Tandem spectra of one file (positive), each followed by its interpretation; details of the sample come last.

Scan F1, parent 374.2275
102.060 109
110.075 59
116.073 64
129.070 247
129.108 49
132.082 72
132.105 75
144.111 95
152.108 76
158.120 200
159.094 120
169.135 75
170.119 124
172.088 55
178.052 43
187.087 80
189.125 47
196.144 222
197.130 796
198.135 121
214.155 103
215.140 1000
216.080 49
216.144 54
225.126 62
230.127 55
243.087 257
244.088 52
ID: Ion C17H32N3O6+, likely [M+H]+ of C17H31N3O6; structure open. Elutes at 2.8 min.
Peak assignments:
  129.070: C10H9+
  132.082: C9H10N+
  152.108: C9H14NO+
  159.094: C10H11N2+
  169.135: C9H17N2O+
  170.119: C9H16NO2+
  172.088: C10H10N3+
  187.087: C11H11N2O+
  189.125: C8H17N2O3+
  196.144: C10H18N3O+
  197.130: C10H17N2O2+
  214.155: C10H20N3O2+
  215.140: C10H19N2O3+
  225.126: C11H17N2O3+
  243.087: C11H15O6+

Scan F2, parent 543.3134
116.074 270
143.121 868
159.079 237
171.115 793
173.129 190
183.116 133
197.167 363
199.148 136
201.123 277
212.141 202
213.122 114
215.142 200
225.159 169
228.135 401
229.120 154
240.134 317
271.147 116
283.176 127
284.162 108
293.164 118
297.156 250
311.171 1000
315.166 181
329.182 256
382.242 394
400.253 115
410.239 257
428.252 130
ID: Ion C24H43N6O8+, likely [M+H]+ of C24H42N6O8; structure open. Elutes at 2.8 min.
Peak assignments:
  159.079: C9H9N3+•
  171.115: C8H15N2O2+
  173.129: C8H17N2O2+
  183.116: C14H15+
  197.167: C11H21N2O+
  199.148: C15H19+
  212.141: C10H18N3O2+
  213.122: C5H17N4O5+
  215.142: C13H17N3+•
  228.135: C10H18N3O3+
  271.147: C16H19N2O2+
  284.162: C13H22N3O4+
  293.164: C14H21N4O3+
  428.252: C19H34N5O6+

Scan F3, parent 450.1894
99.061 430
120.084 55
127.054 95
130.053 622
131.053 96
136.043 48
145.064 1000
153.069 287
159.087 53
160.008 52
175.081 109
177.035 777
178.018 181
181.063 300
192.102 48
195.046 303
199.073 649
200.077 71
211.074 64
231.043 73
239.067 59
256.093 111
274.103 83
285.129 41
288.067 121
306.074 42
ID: Ion C18H32N3O8S+, likely [M+H]+ of C18H31N3O8S; structure open. Elutes at 2.8 min.
Peak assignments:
  120.084: C5H14NS+
  127.054: C10H7+
  130.053: C8H6N2+•
  131.053: C6H11OS+
  136.043: C4H10NO2S+
  145.064: C8H7N3+•
  160.008: C5H6NO3S+
  175.081: C8H15O2S+
  178.018: C5H8NO4S+
  181.063: C8H9N2O3+
  192.102: C11H14NO2+
  199.073: C8H11N2O4+
  211.074: C9H11N2O4+
  231.043: C8H11N2O4S+
  239.067: C10H11N2O5+
  288.067: C10H14N3O5S+

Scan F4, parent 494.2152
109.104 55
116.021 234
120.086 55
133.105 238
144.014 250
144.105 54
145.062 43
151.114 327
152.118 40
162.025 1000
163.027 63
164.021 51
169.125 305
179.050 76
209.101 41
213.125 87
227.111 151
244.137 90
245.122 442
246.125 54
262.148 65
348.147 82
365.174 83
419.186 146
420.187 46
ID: Ion C20H36N3O9S+, likely [M+H]+ of C20H35N3O9S; structure open. Class: Carboxylic acids and derivatives. Elutes at 2.9 min.
Peak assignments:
  120.086: C5H14NS+
  133.105: C7H17S+
  144.014: CH6NO7+
  145.062: C5H9N2O3+
  162.025: C8H6N2S+•
  164.021: C4H6NO6+
  209.101: C12H17OS+
  213.125: C10H17N2O3+
  227.111: C12H19O2S+
  244.137: C12H22NO2S+
  245.122: C12H21O3S+
  262.148: C12H24NO3S+
  419.186: C18H31N2O7S+ (C2H5NO2 lost)
Chance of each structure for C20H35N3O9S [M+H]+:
  0.18 NC(CCC(=O)NC(CSC(CCCCCCCO)CC(=O)O)C(=O)NCC(=O)O)C(=O)O (in silico)
  0.82 not listed

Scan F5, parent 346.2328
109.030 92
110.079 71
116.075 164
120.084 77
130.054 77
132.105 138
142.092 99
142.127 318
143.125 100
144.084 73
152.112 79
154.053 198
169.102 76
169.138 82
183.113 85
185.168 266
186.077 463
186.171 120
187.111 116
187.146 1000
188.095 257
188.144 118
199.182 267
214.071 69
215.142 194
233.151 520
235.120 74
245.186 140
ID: Ion C16H32N3O5+, likely [M+H]+ of C16H31N3O5; structure open. Elutes at 3.0 min.
Peak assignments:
  154.053: C10H6N2+•
  169.102: C13H13+
  183.113: C9H15N2O2+
  186.077: C8H12NO4+
  187.111: C11H13N3+•
  187.146: C9H19N2O2+
  188.095: C11H12N2O+•
  188.144: C13H18N+
  199.182: C11H23N2O+
  215.142: C13H17N3+•
  233.151: C10H21N2O4+
  245.186: C12H25N2O3+

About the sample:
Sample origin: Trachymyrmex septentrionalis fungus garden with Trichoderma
MS platform: impact
Material: fungus garden
Treatment: Trichoderma sp. JKS1884
Extract: dichloromethane-methanol 2:1
Data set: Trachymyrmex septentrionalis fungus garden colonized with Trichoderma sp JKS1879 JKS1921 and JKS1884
